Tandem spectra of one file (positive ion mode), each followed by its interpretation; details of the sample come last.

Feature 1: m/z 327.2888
57.070 89 C4H9+
67.055 35 C5H7+
69.070 62 C5H9+
71.086 85 C5H11+
81.070 89 C6H9+
83.086 70 C6H11+
89.060 100
95.085 56 C7H11+
97.101 73 C7H13+
107.086 32 C8H11+
109.101 43 C8H13+
111.117 35 C8H15+
123.117 45 C9H15+
133.086 53
141.127 69 C9H17O+
245.227 38 C18H29+
263.236 30 C18H31O+
299.257 52 C18H35O3+
What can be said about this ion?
The ion is C20H39O3+. Retention time: 8.2 min.
Ranked candidates for C20H38O3 [M+H]+: ethyl 8-(3-octyloxiran-2-yl)octanoate, CCCCCCCCC1OC1CCCCCCCC(=O)OCC 5%; something else 95%

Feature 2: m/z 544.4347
70.065 11 C4H8N+
116.071 61 C5H10NO2+
165.091 100 C10H13O2+
166.095 3
205.122 2
What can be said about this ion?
The ion is C34H58NO4+. Likely class: Prenol lipids. Retention time: 9.0 min.

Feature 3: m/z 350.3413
55.055 2 C4H7+
67.055 3 C5H7+
69.070 4 C5H9+
70.065 8 C4H8N+
71.073 1
72.081 1 C4H10N+
81.070 3 C6H9+
83.086 3 C6H11+
88.076 2 C4H10NO+
95.086 4 C7H11+
96.081 2 C6H10N+
97.101 2 C7H13+
100.076 4 C5H10NO+
109.101 2 C8H13+
126.091 3 C7H12NO+
322.349 2
332.332 4 C23H42N+
350.342 100 C23H44NO+ (precursor)
What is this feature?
C23H44NO+; most likely C23H43NO as [M+H]+. No structure assigned. Retention time: 9.5 min.

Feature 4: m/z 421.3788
70.065 19 C4H8N+
71.049 17 C4H7O+
72.081 8 C4H10N+
86.060 5 C4H8NO+
86.084 11
88.076 6 C4H10NO+
95.085 5 C7H11+
98.096 17 C6H12N+
122.096 47 C8H12N+
123.080 10 C8H11O+
139.123 64 C8H15N2+
140.107 81 C8H14NO+
157.134 28 C8H17N2O+
227.201 5 C14H27O2+
334.310 10 C22H40NO+
336.326 12 C22H42NO+
403.368 50 C26H47N2O+
421.378 100 C26H49N2O2+ (precursor)
What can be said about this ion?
Level 4: C26H49N2O2+. Retention time: 8.3 min.

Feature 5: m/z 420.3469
67.055 2
70.065 29 C4H8N+
71.049 68 C4H7O+
81.070 3
86.060 4
95.086 3
98.096 20 C6H12N+
111.092 21
122.096 4 C8H12N+
140.107 100 C8H14NO+
141.111 3
158.118 60 C8H16NO2+
420.348 22 C26H46NO3+ (precursor)
What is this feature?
The ion is C26H46NO3+. Retention time: 8.6 min.

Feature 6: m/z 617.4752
95.086 2
195.099 2
235.132 3
335.219 100 C18H32NaO4+
336.223 7
617.475 87 C36H66NaO6+ (precursor)
What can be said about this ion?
C36H66NaO6+; most likely C36H66O6 as [M+Na]+. No structure assigned. Retention time: 9.1 min.

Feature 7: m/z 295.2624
55.055 35 C4H7+
67.055 42 C5H7+
69.070 94 C5H9+
81.070 87 C6H9+
83.086 85 C6H11+
90.977 73
95.086 85 C7H11+
97.101 74 C7H13+
107.086 32 C8H11+
109.101 57 C8H13+
121.101 40 C9H13+
123.117 31 C9H15+
133.101 47 C10H13+
135.117 37 C10H15+
147.117 37 C11H15+
149.133 33 C11H17+
245.226 100 C18H29+
263.237 73 C18H31O+
Which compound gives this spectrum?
FA 18:1;O methyl ester, C19H36O3, [M+H-H2O]+ (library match). Belongs to fatty acid ester. Retention time: 8.7 min.

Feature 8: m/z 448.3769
70.065 23 C4H8N+
71.049 67 C4H7O+
81.070 4
98.096 18 C6H12N+
111.092 6
122.096 3
140.107 100 C8H14NO+
158.118 69 C8H16NO2+
159.122 3
187.038 4
311.294 3
448.380 25 C28H50NO3+ (precursor)
Identity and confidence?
Tentative composition C28H50NO3+. Retention time: 9.2 min.

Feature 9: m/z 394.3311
69.070 5 C5H9+
70.065 28 C4H8N+
71.049 66 C4H7O+
81.070 5 C6H9+
83.085 3
95.086 4 C7H11+
98.096 21 C6H12N+
122.097 6 C8H12N+
140.107 100 C8H14NO+
141.111 3
158.118 68 C8H16NO2+
227.201 4
394.331 26 C24H44NO3+ (precursor)
What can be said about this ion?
The ion is C24H44NO3+. Retention time: 8.5 min.

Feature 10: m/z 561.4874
67.055 31 C5H7+
81.070 65 C6H9+
93.070 8 C7H9+
95.086 69 C7H11+
97.101 7 C7H13+
107.086 9 C8H11+
109.101 41 C8H13+
121.101 12 C9H13+
123.117 28 C9H15+
135.117 10 C10H15+
137.133 14 C10H17+
149.096 6 C10H13O+
151.148 6 C11H19+
173.133 7 C13H17+
209.154 8 C13H21O2+
243.211 6 C18H27+
261.222 11 C18H29O+
279.231 100 C18H31O2+
What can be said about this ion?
The ion is C36H65O4+. Likely class: Fatty Acyls. Retention time: 9.4 min.

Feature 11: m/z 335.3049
135.092 6 C8H11N2+
136.100 5
137.107 3
149.107 3
153.102 4 C8H13N2O+
163.123 3
317.295 100 C21H37N2+
318.298 12
335.305 93 C21H39N2O+ (precursor)
Identity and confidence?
C21H39N2O+; most likely C21H38N2O as [M+H]+. No structure assigned. Retention time: 8.4 min.

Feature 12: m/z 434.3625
70.065 8 C4H8N+
71.049 36 C4H7O+
81.070 8 C6H9+
84.081 24 C5H10N+
85.065 19 C5H9O+
87.044 82 C4H7O2+
89.060 25
95.085 8 C7H11+
98.096 22 C6H12N+
98.984 5
112.076 25 C6H10NO+
112.112 9 C7H14N+
121.101 7 C9H13+
154.123 100 C9H16NO+
172.133 89 C9H18NO2+
172.170 5 C10H22NO+
177.164 9 C13H21+
434.363 45 C27H48NO3+ (precursor)
Identity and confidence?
C27H48NO3+; most likely C27H47NO3 as [M+H]+. No structure assigned. Retention time: 9.0 min.

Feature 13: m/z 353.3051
55.055 32 C4H7+
57.070 16 C4H9+
67.055 25 C5H7+
69.070 44 C5H9+
73.065 100 C4H9O+
81.070 48 C6H9+
83.086 37 C6H11+
95.086 54 C7H11+
97.101 39 C7H13+
107.086 15 C8H11+
109.101 34 C8H13+
111.117 19 C8H15+
121.101 21 C9H13+
123.117 21 C9H15+
133.101 20 C10H13+
161.133 15 C12H17+
245.226 20
263.237 22 C18H31O+
Which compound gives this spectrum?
The ion is C22H41O3+. Likely class: Fatty Acyls. Retention time: 8.3 min.

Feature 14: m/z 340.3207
57.070 3 C4H9+
69.070 4 C5H9+
70.065 3 C4H8N+
71.049 5 C4H7O+
81.070 7 C6H9+
83.086 3 C6H11+
86.060 15 C4H8NO+
87.068 6
88.076 7 C4H10NO+
95.086 8 C7H11+
98.096 4 C6H12N+
109.101 4 C8H13+
112.076 3 C6H10NO+
252.269 4 C17H34N+
268.263 4 C17H34NO+
280.299 18 C19H38N+
322.311 20 C21H40NO+
340.321 100 C21H42NO2+ (precursor)
What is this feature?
The ion is C21H42NO2+. Retention time: 8.1 min.

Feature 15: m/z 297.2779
57.070 55 C4H9+
69.070 85 C5H9+
71.086 46 C5H11+
81.070 72 C6H9+
83.086 83 C6H11+
93.070 42 C7H9+
95.086 75 C7H11+
97.065 33 C6H9O+
97.101 76 C7H13+
107.086 48 C8H11+
109.101 50 C8H13+
111.117 37 C8H15+
121.101 77 C9H13+
135.117 87 C10H15+
149.133 56 C11H17+
163.148 36 C12H19+
247.242 100 C18H31+
265.253 59 C18H33O+
Which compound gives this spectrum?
The ion is C19H37O2+. Likely class: Fatty Acyls. Retention time: 8.6 min.

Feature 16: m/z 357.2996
57.070 49 C4H9+
67.055 28 C5H7+
69.070 73 C5H9+
71.086 45 C5H11+
81.070 70 C6H9+
83.086 63 C6H11+
93.070 46 C7H9+
95.086 70 C7H11+
97.101 65 C7H13+
107.086 49 C8H11+
109.101 38 C8H13+
111.117 32 C8H15+
121.101 62 C9H13+
135.117 63 C10H15+
149.133 52 C11H17+
247.242 100 C18H31+
265.252 64 C18H33O+
297.279 28 C19H37O2+
What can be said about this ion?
Lipid MG 18:1 (C21H40O4, [M+H]+); chains and positions are not fixed. Retention time: 8.6 min.

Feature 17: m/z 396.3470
69.070 6
71.049 3
81.070 6 C6H9+
83.086 5 C6H11+
86.096 100 C5H12N+
95.085 9 C7H11+
109.101 5 C8H13+
121.101 3 C9H13+
122.096 5
132.102 80 C6H14NO2+
139.123 7
140.107 8
157.134 3
377.352 5
378.357 4
What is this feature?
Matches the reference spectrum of FA 18:1 amide of leucine: C24H45NO3, ion [M+H]+. Double-bond position and branching are not determined. Belongs to N-acyl amide. Retention time: 8.2 min.

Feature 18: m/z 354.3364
57.070 2 C4H9+
69.070 2 C5H9+
70.065 4 C4H8N+
71.049 4 C4H7O+
81.070 4 C6H9+
83.086 2 C6H11+
86.060 16 C4H8NO+
87.068 7
88.076 7 C4H10NO+
95.085 4 C7H11+
98.096 3 C6H12N+
109.101 3 C8H13+
112.076 3 C6H10NO+
266.284 4 C18H36N+
282.279 3 C18H36NO+
294.315 18 C20H40N+
336.326 20 C22H42NO+
354.337 100 C22H44NO2+ (precursor)
Best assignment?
C22H44NO2+; most likely C22H43NO2 as [M+H]+. No structure assigned. Retention time: 8.5 min.

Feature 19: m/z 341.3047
57.070 33 C4H9+
67.055 42 C5H7+
69.070 65 C5H9+
81.070 77 C6H9+
83.086 76 C6H11+
93.070 34 C7H9+
95.086 97 C7H11+
97.101 53 C7H13+
107.086 46 C8H11+
109.101 66 C8H13+
121.101 99 C9H13+
123.117 26 C9H15+
135.117 84 C10H15+
149.132 44 C11H17+
247.242 100 C18H31+
265.252 99 C18H33O+
296.285 32
323.294 37 C21H39O2+
Which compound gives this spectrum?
The ion is C21H41O3+. Likely class: Fatty Acyls. Retention time: 8.5 min.

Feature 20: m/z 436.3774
57.034 3
70.066 22 C4H8N+
71.049 64 C4H7O+
84.081 24 C5H10N+
85.065 33 C5H9O+
86.060 5 C4H8NO+
88.076 5 C4H10NO+
98.096 19 C6H12N+
98.984 6
112.076 29 C6H10NO+
112.112 6 C7H14N+
136.112 6 C9H14N+
140.107 27 C8H14NO+
154.123 100 C9H16NO+
158.118 33 C8H16NO2+
172.133 67 C9H18NO2+
249.225 3
436.382 42 C27H50NO3+ (precursor)
Identity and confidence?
Tentative composition C27H50NO3+. Retention time: 9.3 min.

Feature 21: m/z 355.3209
55.055 18 C4H7+
57.070 12 C4H9+
67.055 7 C5H7+
69.070 16 C5H9+
71.086 9 C5H11+
73.065 100 C4H9O+
81.070 15 C6H9+
83.086 16 C6H11+
93.070 7 C7H9+
95.086 16 C7H11+
97.101 15 C7H13+
107.086 6 C8H11+
109.101 9 C8H13+
121.101 13 C9H13+
135.117 13 C10H15+
149.133 6 C11H17+
247.242 9
265.252 13 C18H33O+
What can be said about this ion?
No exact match. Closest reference: MG 18:1 ([M+H-H2O]+ 339.2894), shifted by +16.0313 (+CH4). Ion formula C22H43O3+. The formula is firmer than the structure. Retention time: 8.7 min.

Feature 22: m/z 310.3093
55.055 2 C4H7+
56.050 1 C3H6N+
57.070 1 C4H9+
69.070 2 C5H9+
70.065 11 C4H8N+
71.073 1
72.081 1 C4H10N+
82.065 1 C5H8N+
83.086 2 C6H11+
84.081 1 C5H10N+
88.076 1 C4H10NO+
96.081 1 C6H10N+
97.101 1 C7H13+
100.076 4 C5H10NO+
240.268 3 C16H34N+
282.315 3 C19H40N+
292.299 7 C20H38N+
310.310 100 C20H40NO+ (precursor)
What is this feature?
Tentative composition C20H40NO+. Retention time: 9.0 min.

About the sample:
Source: Homo sapiens
Instrument: Q Exactive
Study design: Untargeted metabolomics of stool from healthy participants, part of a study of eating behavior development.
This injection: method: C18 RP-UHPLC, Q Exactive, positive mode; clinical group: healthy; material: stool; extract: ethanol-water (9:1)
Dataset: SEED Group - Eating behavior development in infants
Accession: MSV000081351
